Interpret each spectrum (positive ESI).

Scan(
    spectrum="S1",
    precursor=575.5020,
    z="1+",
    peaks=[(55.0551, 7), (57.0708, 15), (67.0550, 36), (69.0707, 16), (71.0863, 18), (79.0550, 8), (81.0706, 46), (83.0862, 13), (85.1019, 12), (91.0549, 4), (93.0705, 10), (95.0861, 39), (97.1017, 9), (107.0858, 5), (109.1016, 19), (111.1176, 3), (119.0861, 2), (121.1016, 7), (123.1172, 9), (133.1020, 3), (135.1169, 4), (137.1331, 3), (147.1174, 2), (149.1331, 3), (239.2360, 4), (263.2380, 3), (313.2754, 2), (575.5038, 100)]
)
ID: Ion formula C37H67O4+; adduct and structure open. Class: Glycerolipids. RT = 12.8 min.
Peaks:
- 55.0551 = C4H7+
- 57.0708 = C4H9+
- 67.0550 = C5H7+
- 69.0707 = C5H9+
- 71.0863 = C5H11+
- 79.0550 = C6H7+
- 81.0706 = C6H9+
- 83.0862 = C6H11+
- 85.1019 = C6H13+
- 91.0549 = C7H7+
- 93.0705 = C7H9+
- 95.0861 = C7H11+
- 97.1017 = C7H13+
- 107.0858 = C8H11+
- 109.1016 = C8H13+
- 111.1176 = C8H15+
- 119.0861 = C9H11+
- 121.1016 = C9H13+
- 123.1172 = C9H15+
- 133.1020 = C10H13+
- 135.1169 = C10H15+
- 137.1331 = C10H17+
- 147.1174 = C11H15+
- 149.1331 = C11H17+
- 263.2380 = C18H31O+
- 313.2754 = C19H37O3+
- 575.5038 = C37H67O4+ precursor

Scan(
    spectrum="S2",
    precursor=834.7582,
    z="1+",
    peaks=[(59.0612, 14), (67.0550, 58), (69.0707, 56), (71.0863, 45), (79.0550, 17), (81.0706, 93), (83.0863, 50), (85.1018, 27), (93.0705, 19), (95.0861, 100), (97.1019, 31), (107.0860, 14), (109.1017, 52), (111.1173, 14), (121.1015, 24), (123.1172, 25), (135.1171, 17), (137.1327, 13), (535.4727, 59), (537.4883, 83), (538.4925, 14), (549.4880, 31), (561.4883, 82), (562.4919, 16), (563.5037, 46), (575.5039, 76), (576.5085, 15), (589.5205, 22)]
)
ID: Level 3: TG 49:2 | C52H96O6 | [M+NH4]+. RT = 12.8 min.
Peaks:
- 67.0550 = C5H7+
- 69.0707 = C5H9+
- 71.0863 = C5H11+
- 79.0550 = C6H7+
- 81.0706 = C6H9+
- 83.0863 = C6H11+
- 85.1018 = C6H13+
- 93.0705 = C7H9+
- 95.0861 = C7H11+
- 97.1019 = C7H13+
- 107.0860 = C8H11+
- 109.1017 = C8H13+
- 111.1173 = C8H15+
- 121.1015 = C9H13+
- 123.1172 = C9H15+
- 135.1171 = C10H15+
- 137.1327 = C10H17+
- 535.4727 = C34H63O4+
- 537.4883 = C34H65O4+
- 549.4880 = C35H65O4+
- 561.4883 = C36H65O4+
- 563.5037 = C36H67O4+
- 575.5039 = C37H67O4+
- 589.5205 = C38H69O4+

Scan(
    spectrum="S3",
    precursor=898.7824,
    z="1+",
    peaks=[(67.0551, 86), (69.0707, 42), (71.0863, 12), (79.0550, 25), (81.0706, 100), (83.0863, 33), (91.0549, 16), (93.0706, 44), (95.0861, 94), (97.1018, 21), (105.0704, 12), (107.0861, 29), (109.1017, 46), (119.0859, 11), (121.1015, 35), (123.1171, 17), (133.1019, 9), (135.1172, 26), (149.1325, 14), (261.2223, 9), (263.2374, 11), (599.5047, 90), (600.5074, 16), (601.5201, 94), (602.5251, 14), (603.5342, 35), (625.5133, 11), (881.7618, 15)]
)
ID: Level 3: TG 54:5 | C57H100O6 | [M+NH4]+. RT = 12.8 min.
Peaks:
- 67.0551 = C5H7+
- 69.0707 = C5H9+
- 71.0863 = C5H11+
- 79.0550 = C6H7+
- 81.0706 = C6H9+
- 83.0863 = C6H11+
- 91.0549 = C7H7+
- 93.0706 = C7H9+
- 95.0861 = C7H11+
- 97.1018 = C7H13+
- 105.0704 = C8H9+
- 107.0861 = C8H11+
- 109.1017 = C8H13+
- 119.0859 = C9H11+
- 121.1015 = C9H13+
- 123.1171 = C9H15+
- 133.1019 = C10H13+
- 135.1172 = C10H15+
- 149.1325 = C11H17+
- 261.2223 = C18H29O+
- 263.2374 = C18H31O+
- 599.5047 = C39H67O4+
- 601.5201 = C39H69O4+
- 603.5342 = C39H71O4+
- 881.7618 = C57H101O6+ (loss of NH3)

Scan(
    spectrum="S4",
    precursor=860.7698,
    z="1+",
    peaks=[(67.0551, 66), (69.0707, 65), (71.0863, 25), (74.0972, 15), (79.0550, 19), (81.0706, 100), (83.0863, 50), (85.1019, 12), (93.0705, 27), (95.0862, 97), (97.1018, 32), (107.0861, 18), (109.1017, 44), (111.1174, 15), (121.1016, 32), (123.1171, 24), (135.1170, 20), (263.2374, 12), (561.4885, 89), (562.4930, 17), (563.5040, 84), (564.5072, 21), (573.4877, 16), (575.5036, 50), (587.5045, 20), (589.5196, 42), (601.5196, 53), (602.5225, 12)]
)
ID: Ion formula C54H102NO6+; adduct and structure open. Class: Glycerolipids. RT = 12.8 min.
Peaks:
- 67.0551 = C5H7+
- 69.0707 = C5H9+
- 71.0863 = C5H11+
- 79.0550 = C6H7+
- 81.0706 = C6H9+
- 83.0863 = C6H11+
- 85.1019 = C6H13+
- 93.0705 = C7H9+
- 95.0862 = C7H11+
- 97.1018 = C7H13+
- 107.0861 = C8H11+
- 109.1017 = C8H13+
- 111.1174 = C8H15+
- 121.1016 = C9H13+
- 123.1171 = C9H15+
- 135.1170 = C10H15+
- 263.2374 = C18H31O+
- 561.4885 = C36H65O4+
- 563.5040 = C36H67O4+
- 573.4877 = C37H65O4+
- 575.5036 = C37H67O4+
- 587.5045 = C38H67O4+
- 589.5196 = C38H69O4+
- 601.5196 = C39H69O4+

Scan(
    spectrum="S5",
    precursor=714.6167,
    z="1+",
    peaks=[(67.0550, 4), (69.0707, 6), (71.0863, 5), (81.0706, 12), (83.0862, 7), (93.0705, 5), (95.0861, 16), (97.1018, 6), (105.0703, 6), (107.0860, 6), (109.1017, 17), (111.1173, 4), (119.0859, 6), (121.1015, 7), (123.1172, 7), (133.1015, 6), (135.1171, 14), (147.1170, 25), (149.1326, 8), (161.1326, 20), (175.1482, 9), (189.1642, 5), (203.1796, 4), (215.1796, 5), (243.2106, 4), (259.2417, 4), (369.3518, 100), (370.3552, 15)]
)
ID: Level 3: CE 22:6 | C49H76O2 | [M+NH4]+. RT = 12.9 min.
Peaks:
- 67.0550 = C5H7+
- 69.0707 = C5H9+
- 71.0863 = C5H11+
- 81.0706 = C6H9+
- 83.0862 = C6H11+
- 93.0705 = C7H9+
- 95.0861 = C7H11+
- 97.1018 = C7H13+
- 105.0703 = C8H9+
- 107.0860 = C8H11+
- 109.1017 = C8H13+
- 111.1173 = C8H15+
- 119.0859 = C9H11+
- 121.1015 = C9H13+
- 123.1172 = C9H15+
- 133.1015 = C10H13+
- 135.1171 = C10H15+
- 147.1170 = C11H15+
- 149.1326 = C11H17+
- 161.1326 = C12H17+
- 175.1482 = C13H19+
- 189.1642 = C14H21+
- 203.1796 = C15H23+
- 215.1796 = C16H23+
- 243.2106 = C18H27+
- 369.3518 = C27H45+

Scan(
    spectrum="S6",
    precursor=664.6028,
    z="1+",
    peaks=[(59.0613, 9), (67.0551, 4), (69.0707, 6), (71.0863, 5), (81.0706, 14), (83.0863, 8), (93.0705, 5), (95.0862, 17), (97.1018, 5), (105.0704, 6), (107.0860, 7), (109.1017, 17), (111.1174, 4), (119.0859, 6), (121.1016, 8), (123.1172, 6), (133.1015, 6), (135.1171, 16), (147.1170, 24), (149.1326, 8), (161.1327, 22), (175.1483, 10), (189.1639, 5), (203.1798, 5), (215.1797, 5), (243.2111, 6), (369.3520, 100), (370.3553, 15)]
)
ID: CE 18:3, C45H74O2, [M+NH4]+; cholesteryl ester by its class-specific fragments. RT = 12.9 min.
Peaks:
- 67.0551 = C5H7+
- 69.0707 = C5H9+
- 71.0863 = C5H11+
- 81.0706 = C6H9+
- 83.0863 = C6H11+
- 93.0705 = C7H9+
- 95.0862 = C7H11+
- 97.1018 = C7H13+
- 105.0704 = C8H9+
- 107.0860 = C8H11+
- 109.1017 = C8H13+
- 111.1174 = C8H15+
- 119.0859 = C9H11+
- 121.1016 = C9H13+
- 123.1172 = C9H15+
- 133.1015 = C10H13+
- 135.1171 = C10H15+
- 147.1170 = C11H15+
- 149.1326 = C11H17+
- 161.1327 = C12H17+
- 175.1483 = C13H19+
- 189.1639 = C14H21+
- 203.1798 = C15H23+
- 215.1797 = C16H23+
- 243.2111 = C18H27+
- 369.3520 = C27H45+

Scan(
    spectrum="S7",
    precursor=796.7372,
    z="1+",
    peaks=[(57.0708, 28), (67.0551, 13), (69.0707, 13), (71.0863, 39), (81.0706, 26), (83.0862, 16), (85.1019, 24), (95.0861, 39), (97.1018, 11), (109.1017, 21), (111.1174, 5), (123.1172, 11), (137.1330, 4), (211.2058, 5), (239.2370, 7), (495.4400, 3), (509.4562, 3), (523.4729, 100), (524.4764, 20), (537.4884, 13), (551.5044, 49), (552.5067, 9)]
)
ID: Lipid: TG 46:0 (C49H94O6, [M+NH4]+). RT = 12.9 min.
Peaks:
- 57.0708 = C4H9+
- 67.0551 = C5H7+
- 69.0707 = C5H9+
- 71.0863 = C5H11+
- 81.0706 = C6H9+
- 83.0862 = C6H11+
- 85.1019 = C6H13+
- 95.0861 = C7H11+
- 97.1018 = C7H13+
- 109.1017 = C8H13+
- 111.1174 = C8H15+
- 123.1172 = C9H15+
- 137.1330 = C10H17+
- 211.2058 = C14H27O+
- 239.2370 = C16H31O+
- 523.4729 = C33H63O4+
- 537.4884 = C34H65O4+
- 551.5044 = C35H67O4+

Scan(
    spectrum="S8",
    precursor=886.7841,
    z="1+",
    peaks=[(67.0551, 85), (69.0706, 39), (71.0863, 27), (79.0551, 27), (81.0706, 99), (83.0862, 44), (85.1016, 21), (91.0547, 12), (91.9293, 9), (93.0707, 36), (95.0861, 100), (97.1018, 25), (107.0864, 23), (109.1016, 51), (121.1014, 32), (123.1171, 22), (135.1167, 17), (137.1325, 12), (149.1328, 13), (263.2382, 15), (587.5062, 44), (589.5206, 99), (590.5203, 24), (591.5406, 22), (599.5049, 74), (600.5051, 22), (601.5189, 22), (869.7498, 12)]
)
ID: Ion formula C56H104NO6+; adduct and structure open. Class: Glycerolipids. RT = 13.0 min.
Peaks:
- 67.0551 = C5H7+
- 69.0706 = C5H9+
- 71.0863 = C5H11+
- 79.0551 = C6H7+
- 81.0706 = C6H9+
- 83.0862 = C6H11+
- 85.1016 = C6H13+
- 91.0547 = C7H7+
- 93.0707 = C7H9+
- 95.0861 = C7H11+
- 97.1018 = C7H13+
- 107.0864 = C8H11+
- 109.1016 = C8H13+
- 121.1014 = C9H13+
- 123.1171 = C9H15+
- 135.1167 = C10H15+
- 137.1325 = C10H17+
- 149.1328 = C11H17+
- 263.2382 = C18H31O+
- 587.5062 = C38H67O4+
- 589.5206 = C38H69O4+
- 590.5203 = C37H68NO4+
- 591.5406 = C38H71O4+
- 599.5049 = C39H67O4+
- 601.5189 = C39H69O4+

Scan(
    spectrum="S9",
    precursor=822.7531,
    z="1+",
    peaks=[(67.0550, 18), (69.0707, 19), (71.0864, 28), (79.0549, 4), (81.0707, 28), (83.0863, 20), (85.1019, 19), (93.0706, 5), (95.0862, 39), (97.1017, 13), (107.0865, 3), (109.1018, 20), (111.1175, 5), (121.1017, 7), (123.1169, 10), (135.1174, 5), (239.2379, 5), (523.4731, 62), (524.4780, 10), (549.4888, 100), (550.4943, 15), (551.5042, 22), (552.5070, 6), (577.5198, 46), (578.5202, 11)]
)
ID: [M+NH4]+ of TG 48:1, C51H96O6 (rule-based lipid annotation). Only the total of carbons and double bonds is known. RT = 13.0 min.
Peaks:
- 67.0550 = C5H7+
- 69.0707 = C5H9+
- 71.0864 = C5H11+
- 79.0549 = C6H7+
- 81.0707 = C6H9+
- 83.0863 = C6H11+
- 85.1019 = C6H13+
- 93.0706 = C7H9+
- 95.0862 = C7H11+
- 97.1017 = C7H13+
- 109.1018 = C8H13+
- 111.1175 = C8H15+
- 121.1017 = C9H13+
- 123.1169 = C9H15+
- 135.1174 = C10H15+
- 239.2379 = C16H31O+
- 523.4731 = C33H63O4+
- 549.4888 = C35H65O4+
- 551.5042 = C35H67O4+
- 577.5198 = C37H69O4+

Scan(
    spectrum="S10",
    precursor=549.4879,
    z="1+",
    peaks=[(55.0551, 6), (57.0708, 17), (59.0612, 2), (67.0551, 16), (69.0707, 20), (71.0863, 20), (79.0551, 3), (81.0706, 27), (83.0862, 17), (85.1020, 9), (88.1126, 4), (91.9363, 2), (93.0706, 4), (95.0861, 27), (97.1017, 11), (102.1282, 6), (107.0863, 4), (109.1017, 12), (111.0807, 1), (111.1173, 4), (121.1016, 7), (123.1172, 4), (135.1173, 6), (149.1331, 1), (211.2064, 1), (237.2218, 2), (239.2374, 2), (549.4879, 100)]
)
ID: Ion C35H65O4+, likely [M+H-H2O]+ of C35H66O5; structure open. Class: Glycerolipids. RT = 13.0 min.
Peaks:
- 55.0551 = C4H7+
- 57.0708 = C4H9+
- 67.0551 = C5H7+
- 69.0707 = C5H9+
- 71.0863 = C5H11+
- 79.0551 = C6H7+
- 81.0706 = C6H9+
- 83.0862 = C6H11+
- 85.1020 = C6H13+
- 93.0706 = C7H9+
- 95.0861 = C7H11+
- 97.1017 = C7H13+
- 107.0863 = C8H11+
- 109.1017 = C8H13+
- 111.1173 = C8H15+
- 121.1016 = C9H13+
- 123.1172 = C9H15+
- 135.1173 = C10H15+
- 149.1331 = C11H17+
- 211.2064 = C14H27O+
- 237.2218 = C16H29O+
- 239.2374 = C16H31O+
- 549.4879 = C35H65O4+ precursor

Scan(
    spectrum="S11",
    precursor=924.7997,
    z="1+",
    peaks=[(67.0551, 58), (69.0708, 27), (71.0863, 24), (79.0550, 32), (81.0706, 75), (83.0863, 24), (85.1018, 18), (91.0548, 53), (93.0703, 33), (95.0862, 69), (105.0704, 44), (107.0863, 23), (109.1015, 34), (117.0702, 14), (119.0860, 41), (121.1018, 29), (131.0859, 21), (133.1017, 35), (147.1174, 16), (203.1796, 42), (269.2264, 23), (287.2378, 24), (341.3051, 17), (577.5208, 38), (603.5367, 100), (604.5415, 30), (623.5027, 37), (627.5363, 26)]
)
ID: Level 3: TG 56:6 | C59H102O6 | [M+NH4]+. RT = 13.0 min.
Peaks:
- 67.0551 = C5H7+
- 69.0708 = C5H9+
- 71.0863 = C5H11+
- 79.0550 = C6H7+
- 81.0706 = C6H9+
- 83.0863 = C6H11+
- 85.1018 = C6H13+
- 91.0548 = C7H7+
- 93.0703 = C7H9+
- 95.0862 = C7H11+
- 105.0704 = C8H9+
- 107.0863 = C8H11+
- 109.1015 = C8H13+
- 117.0702 = C9H9+
- 119.0860 = C9H11+
- 121.1018 = C9H13+
- 131.0859 = C10H11+
- 133.1017 = C10H13+
- 147.1174 = C11H15+
- 203.1796 = C15H23+
- 269.2264 = C20H29+
- 287.2378 = C20H31O+
- 341.3051 = C21H41O3+
- 577.5208 = C37H69O4+
- 603.5367 = C39H71O4+
- 623.5027 = C41H67O4+
- 627.5363 = C41H71O4+

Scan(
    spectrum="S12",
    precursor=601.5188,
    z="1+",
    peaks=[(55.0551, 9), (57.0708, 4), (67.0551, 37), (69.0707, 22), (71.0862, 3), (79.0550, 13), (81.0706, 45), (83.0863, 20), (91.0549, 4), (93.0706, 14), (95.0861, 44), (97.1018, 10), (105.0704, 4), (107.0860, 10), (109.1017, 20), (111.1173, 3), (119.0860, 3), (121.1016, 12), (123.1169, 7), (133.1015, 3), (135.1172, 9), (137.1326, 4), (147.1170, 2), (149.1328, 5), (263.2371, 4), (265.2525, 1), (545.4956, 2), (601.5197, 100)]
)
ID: Ion C39H69O4+, likely [M+H-H2O]+ of C39H70O5; structure open. Class: Glycerolipids. RT = 13.0 min.
Peaks:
- 55.0551 = C4H7+
- 57.0708 = C4H9+
- 67.0551 = C5H7+
- 69.0707 = C5H9+
- 71.0862 = C5H11+
- 79.0550 = C6H7+
- 81.0706 = C6H9+
- 83.0863 = C6H11+
- 91.0549 = C7H7+
- 93.0706 = C7H9+
- 95.0861 = C7H11+
- 97.1018 = C7H13+
- 105.0704 = C8H9+
- 107.0860 = C8H11+
- 109.1017 = C8H13+
- 111.1173 = C8H15+
- 119.0860 = C9H11+
- 121.1016 = C9H13+
- 123.1169 = C9H15+
- 133.1015 = C10H13+
- 135.1172 = C10H15+
- 137.1326 = C10H17+
- 147.1170 = C11H15+
- 149.1328 = C11H17+
- 263.2371 = C18H31O+
- 545.4956 = C36H65O3+ (loss of C3H4O)
- 601.5197 = C39H69O4+ precursor

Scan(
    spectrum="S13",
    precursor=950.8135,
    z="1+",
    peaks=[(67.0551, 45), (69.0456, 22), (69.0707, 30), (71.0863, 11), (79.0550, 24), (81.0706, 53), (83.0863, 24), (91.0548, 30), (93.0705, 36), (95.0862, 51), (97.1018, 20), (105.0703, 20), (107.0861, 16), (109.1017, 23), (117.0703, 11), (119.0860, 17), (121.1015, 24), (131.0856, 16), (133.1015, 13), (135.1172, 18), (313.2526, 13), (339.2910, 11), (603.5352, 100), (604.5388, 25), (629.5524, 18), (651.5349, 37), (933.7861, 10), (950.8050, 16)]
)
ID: triacylglycerol; TG 58:7; C61H104O6; [M+NH4]+. RT = 13.0 min.
Peaks:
- 67.0551 = C5H7+
- 69.0707 = C5H9+
- 71.0863 = C5H11+
- 79.0550 = C6H7+
- 81.0706 = C6H9+
- 83.0863 = C6H11+
- 91.0548 = C7H7+
- 93.0705 = C7H9+
- 95.0862 = C7H11+
- 97.1018 = C7H13+
- 105.0703 = C8H9+
- 107.0861 = C8H11+
- 109.1017 = C8H13+
- 117.0703 = C9H9+
- 119.0860 = C9H11+
- 121.1015 = C9H13+
- 131.0856 = C10H11+
- 133.1015 = C10H13+
- 135.1172 = C10H15+
- 313.2526 = C22H33O+
- 339.2910 = C21H39O3+
- 603.5352 = C39H71O4+
- 629.5524 = C41H73O4+
- 651.5349 = C43H71O4+

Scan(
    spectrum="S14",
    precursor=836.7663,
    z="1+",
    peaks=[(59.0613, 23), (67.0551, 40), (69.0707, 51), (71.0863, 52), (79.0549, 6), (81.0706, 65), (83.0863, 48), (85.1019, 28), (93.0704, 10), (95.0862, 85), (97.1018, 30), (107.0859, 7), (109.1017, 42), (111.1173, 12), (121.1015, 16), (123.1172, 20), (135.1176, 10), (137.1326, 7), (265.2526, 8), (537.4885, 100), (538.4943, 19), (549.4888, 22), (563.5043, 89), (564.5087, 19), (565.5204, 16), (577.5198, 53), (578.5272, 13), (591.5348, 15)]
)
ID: Level 3: TG 49:1 | C52H98O6 | [M+NH4]+. RT = 13.1 min.
Peaks:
- 67.0551 = C5H7+
- 69.0707 = C5H9+
- 71.0863 = C5H11+
- 79.0549 = C6H7+
- 81.0706 = C6H9+
- 83.0863 = C6H11+
- 85.1019 = C6H13+
- 93.0704 = C7H9+
- 95.0862 = C7H11+
- 97.1018 = C7H13+
- 107.0859 = C8H11+
- 109.1017 = C8H13+
- 111.1173 = C8H15+
- 121.1015 = C9H13+
- 123.1172 = C9H15+
- 135.1176 = C10H15+
- 137.1326 = C10H17+
- 265.2526 = C18H33O+
- 537.4885 = C34H65O4+
- 549.4888 = C35H65O4+
- 563.5043 = C36H67O4+
- 565.5204 = C36H69O4+
- 577.5198 = C37H69O4+
- 591.5348 = C38H71O4+

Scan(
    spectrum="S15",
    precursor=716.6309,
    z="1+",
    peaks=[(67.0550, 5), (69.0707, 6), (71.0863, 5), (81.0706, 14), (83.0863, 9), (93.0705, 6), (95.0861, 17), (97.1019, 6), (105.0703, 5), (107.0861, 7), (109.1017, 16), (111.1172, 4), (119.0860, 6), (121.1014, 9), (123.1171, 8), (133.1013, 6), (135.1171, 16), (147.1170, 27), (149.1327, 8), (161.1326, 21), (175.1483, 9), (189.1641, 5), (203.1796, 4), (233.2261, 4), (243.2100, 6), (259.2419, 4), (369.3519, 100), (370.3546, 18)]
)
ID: Lipid: CE 22:5 (C49H78O2, [M+NH4]+). RT = 13.1 min.
Peaks:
- 67.0550 = C5H7+
- 69.0707 = C5H9+
- 71.0863 = C5H11+
- 81.0706 = C6H9+
- 83.0863 = C6H11+
- 93.0705 = C7H9+
- 95.0861 = C7H11+
- 97.1019 = C7H13+
- 105.0703 = C8H9+
- 107.0861 = C8H11+
- 109.1017 = C8H13+
- 111.1172 = C8H15+
- 119.0860 = C9H11+
- 121.1014 = C9H13+
- 123.1171 = C9H15+
- 133.1013 = C10H13+
- 135.1171 = C10H15+
- 147.1170 = C11H15+
- 149.1327 = C11H17+
- 161.1326 = C12H17+
- 175.1483 = C13H19+
- 189.1641 = C14H21+
- 259.2419 = C19H31+
- 369.3519 = C27H45+

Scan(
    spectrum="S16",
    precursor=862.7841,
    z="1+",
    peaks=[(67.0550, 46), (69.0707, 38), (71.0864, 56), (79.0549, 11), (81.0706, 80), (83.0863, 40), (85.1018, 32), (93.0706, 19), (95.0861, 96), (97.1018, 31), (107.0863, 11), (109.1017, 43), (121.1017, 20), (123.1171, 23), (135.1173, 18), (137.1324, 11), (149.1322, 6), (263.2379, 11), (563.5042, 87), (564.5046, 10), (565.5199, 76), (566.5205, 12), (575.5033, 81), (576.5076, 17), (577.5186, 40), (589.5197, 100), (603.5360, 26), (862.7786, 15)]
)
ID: triacylglycerol; TG 51:2; C54H100O6; [M+NH4]+. RT = 13.2 min.
Peaks:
- 67.0550 = C5H7+
- 69.0707 = C5H9+
- 71.0864 = C5H11+
- 79.0549 = C6H7+
- 81.0706 = C6H9+
- 83.0863 = C6H11+
- 85.1018 = C6H13+
- 93.0706 = C7H9+
- 95.0861 = C7H11+
- 97.1018 = C7H13+
- 107.0863 = C8H11+
- 109.1017 = C8H13+
- 121.1017 = C9H13+
- 123.1171 = C9H15+
- 135.1173 = C10H15+
- 137.1324 = C10H17+
- 149.1322 = C11H17+
- 263.2379 = C18H31O+
- 563.5042 = C36H67O4+
- 565.5199 = C36H69O4+
- 575.5033 = C37H67O4+
- 577.5186 = C37H69O4+
- 589.5197 = C38H69O4+
- 603.5360 = C39H71O4+

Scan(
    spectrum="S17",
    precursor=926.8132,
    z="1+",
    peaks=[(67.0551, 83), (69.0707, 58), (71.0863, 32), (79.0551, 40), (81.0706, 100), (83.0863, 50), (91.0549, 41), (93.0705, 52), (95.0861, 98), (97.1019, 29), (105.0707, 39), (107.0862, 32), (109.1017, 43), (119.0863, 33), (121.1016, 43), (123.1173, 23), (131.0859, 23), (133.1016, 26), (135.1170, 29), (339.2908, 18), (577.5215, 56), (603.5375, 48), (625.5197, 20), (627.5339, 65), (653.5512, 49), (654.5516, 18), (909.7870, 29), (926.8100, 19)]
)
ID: Ion formula C59H108NO6+; adduct and structure open. RT = 13.2 min.
Peaks:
- 67.0551 = C5H7+
- 69.0707 = C5H9+
- 71.0863 = C5H11+
- 79.0551 = C6H7+
- 81.0706 = C6H9+
- 83.0863 = C6H11+
- 91.0549 = C7H7+
- 93.0705 = C7H9+
- 95.0861 = C7H11+
- 97.1019 = C7H13+
- 105.0707 = C8H9+
- 107.0862 = C8H11+
- 109.1017 = C8H13+
- 119.0863 = C9H11+
- 121.1016 = C9H13+
- 123.1173 = C9H15+
- 131.0859 = C10H11+
- 133.1016 = C10H13+
- 135.1170 = C10H15+
- 339.2908 = C21H39O3+
- 577.5215 = C37H69O4+
- 603.5375 = C39H71O4+
- 625.5197 = C41H69O4+
- 627.5339 = C41H71O4+
- 653.5512 = C43H73O4+
- 926.8100 = C59H108NO6+ precursor

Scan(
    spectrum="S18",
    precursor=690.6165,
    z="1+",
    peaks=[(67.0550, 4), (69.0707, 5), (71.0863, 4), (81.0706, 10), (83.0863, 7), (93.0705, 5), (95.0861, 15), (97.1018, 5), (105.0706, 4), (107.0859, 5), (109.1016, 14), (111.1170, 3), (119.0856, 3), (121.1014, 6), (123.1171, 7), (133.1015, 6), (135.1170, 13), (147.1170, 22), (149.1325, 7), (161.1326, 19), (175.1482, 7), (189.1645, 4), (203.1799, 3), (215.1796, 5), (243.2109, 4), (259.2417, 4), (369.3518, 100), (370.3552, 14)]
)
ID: Level 3: CE 20:4 | C47H76O2 | [M+NH4]+. RT = 13.2 min.
Peaks:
- 69.0707 = C5H9+
- 71.0863 = C5H11+
- 81.0706 = C6H9+
- 83.0863 = C6H11+
- 93.0705 = C7H9+
- 95.0861 = C7H11+
- 97.1018 = C7H13+
- 105.0706 = C8H9+
- 107.0859 = C8H11+
- 109.1016 = C8H13+
- 121.1014 = C9H13+
- 123.1171 = C9H15+
- 133.1015 = C10H13+
- 135.1170 = C10H15+
- 147.1170 = C11H15+
- 149.1325 = C11H17+
- 161.1326 = C12H17+
- 175.1482 = C13H19+
- 189.1645 = C14H21+
- 215.1796 = C16H23+
- 243.2109 = C18H27+
- 369.3518 = C27H45+

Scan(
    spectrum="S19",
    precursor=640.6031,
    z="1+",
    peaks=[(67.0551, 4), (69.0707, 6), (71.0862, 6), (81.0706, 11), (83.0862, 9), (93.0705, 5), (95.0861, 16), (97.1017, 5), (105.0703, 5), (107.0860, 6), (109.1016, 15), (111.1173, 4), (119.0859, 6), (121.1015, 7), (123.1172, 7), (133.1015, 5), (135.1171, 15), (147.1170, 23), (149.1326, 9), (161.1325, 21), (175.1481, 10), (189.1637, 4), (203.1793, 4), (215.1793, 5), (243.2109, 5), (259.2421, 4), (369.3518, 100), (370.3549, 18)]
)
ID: Lipid: CE 16:1 (C43H74O2, [M+NH4]+). Double-bond position and branching are not determined. RT = 13.2 min.
Peaks:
- 69.0707 = C5H9+
- 71.0862 = C5H11+
- 81.0706 = C6H9+
- 83.0862 = C6H11+
- 93.0705 = C7H9+
- 95.0861 = C7H11+
- 97.1017 = C7H13+
- 105.0703 = C8H9+
- 107.0860 = C8H11+
- 109.1016 = C8H13+
- 119.0859 = C9H11+
- 121.1015 = C9H13+
- 123.1172 = C9H15+
- 133.1015 = C10H13+
- 135.1171 = C10H15+
- 147.1170 = C11H15+
- 149.1326 = C11H17+
- 161.1325 = C12H17+
- 175.1481 = C13H19+
- 215.1793 = C16H23+
- 243.2109 = C18H27+
- 369.3518 = C27H45+

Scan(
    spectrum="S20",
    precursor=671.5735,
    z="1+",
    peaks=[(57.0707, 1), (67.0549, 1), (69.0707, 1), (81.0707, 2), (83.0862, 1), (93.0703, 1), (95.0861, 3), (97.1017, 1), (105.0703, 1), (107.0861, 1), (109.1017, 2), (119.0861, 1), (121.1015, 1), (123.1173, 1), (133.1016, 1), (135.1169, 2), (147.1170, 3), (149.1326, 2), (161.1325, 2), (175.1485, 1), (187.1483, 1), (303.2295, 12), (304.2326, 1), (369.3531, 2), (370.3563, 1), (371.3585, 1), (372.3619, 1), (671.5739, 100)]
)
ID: Ion C45H76NaO2+, likely [M+Na]+ of C45H76O2; structure open. RT = 13.2 min.
Peaks:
- 57.0707 = C4H9+
- 67.0549 = C5H7+
- 69.0707 = C5H9+
- 81.0707 = C6H9+
- 83.0862 = C6H11+
- 93.0703 = C7H9+
- 95.0861 = C7H11+
- 97.1017 = C7H13+
- 105.0703 = C8H9+
- 107.0861 = C8H11+
- 109.1017 = C8H13+
- 119.0861 = C9H11+
- 121.1015 = C9H13+
- 123.1173 = C9H15+
- 133.1016 = C10H13+
- 135.1169 = C10H15+
- 147.1170 = C11H15+
- 149.1326 = C11H17+
- 161.1325 = C12H17+
- 175.1485 = C13H19+
- 187.1483 = C14H19+
- 303.2295 = C18H32NaO2+
- 671.5739 = C45H76NaO2+ precursor

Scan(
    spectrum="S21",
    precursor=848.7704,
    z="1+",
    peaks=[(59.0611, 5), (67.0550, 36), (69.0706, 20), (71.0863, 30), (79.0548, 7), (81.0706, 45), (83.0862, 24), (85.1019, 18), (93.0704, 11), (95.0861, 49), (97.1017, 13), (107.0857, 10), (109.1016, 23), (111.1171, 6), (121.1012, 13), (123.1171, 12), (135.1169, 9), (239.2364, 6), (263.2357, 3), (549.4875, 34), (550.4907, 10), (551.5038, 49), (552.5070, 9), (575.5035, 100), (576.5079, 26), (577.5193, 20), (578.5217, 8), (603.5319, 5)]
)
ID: Level 3: TG 50:2 | C53H98O6 | [M+NH4]+. RT = 13.2 min.
Peaks:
- 67.0550 = C5H7+
- 69.0706 = C5H9+
- 71.0863 = C5H11+
- 79.0548 = C6H7+
- 81.0706 = C6H9+
- 83.0862 = C6H11+
- 85.1019 = C6H13+
- 93.0704 = C7H9+
- 95.0861 = C7H11+
- 97.1017 = C7H13+
- 107.0857 = C8H11+
- 109.1016 = C8H13+
- 111.1171 = C8H15+
- 121.1012 = C9H13+
- 123.1171 = C9H15+
- 135.1169 = C10H15+
- 239.2364 = C16H31O+
- 549.4875 = C35H65O4+
- 551.5038 = C35H67O4+
- 575.5035 = C37H67O4+
- 577.5193 = C37H69O4+

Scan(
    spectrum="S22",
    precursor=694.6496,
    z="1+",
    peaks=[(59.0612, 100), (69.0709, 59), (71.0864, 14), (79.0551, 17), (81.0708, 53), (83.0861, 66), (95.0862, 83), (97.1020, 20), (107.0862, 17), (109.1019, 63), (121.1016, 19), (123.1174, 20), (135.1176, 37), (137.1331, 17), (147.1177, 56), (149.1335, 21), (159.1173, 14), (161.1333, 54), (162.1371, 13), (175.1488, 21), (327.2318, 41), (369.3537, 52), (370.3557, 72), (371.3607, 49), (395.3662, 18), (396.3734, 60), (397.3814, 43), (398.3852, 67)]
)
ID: Lipid: CE 20:2 (C47H80O2, [M+NH4]+). RT = 13.2 min.
Peaks:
- 69.0709 = C5H9+
- 71.0864 = C5H11+
- 79.0551 = C6H7+
- 81.0708 = C6H9+
- 83.0861 = C6H11+
- 95.0862 = C7H11+
- 97.1020 = C7H13+
- 107.0862 = C8H11+
- 109.1019 = C8H13+
- 121.1016 = C9H13+
- 123.1174 = C9H15+
- 135.1176 = C10H15+
- 137.1331 = C10H17+
- 147.1177 = C11H15+
- 149.1335 = C11H17+
- 159.1173 = C12H15+
- 161.1333 = C12H17+
- 175.1488 = C13H19+
- 327.2318 = C22H31O2+
- 369.3537 = C27H45+

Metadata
Run type: pooled QC
Data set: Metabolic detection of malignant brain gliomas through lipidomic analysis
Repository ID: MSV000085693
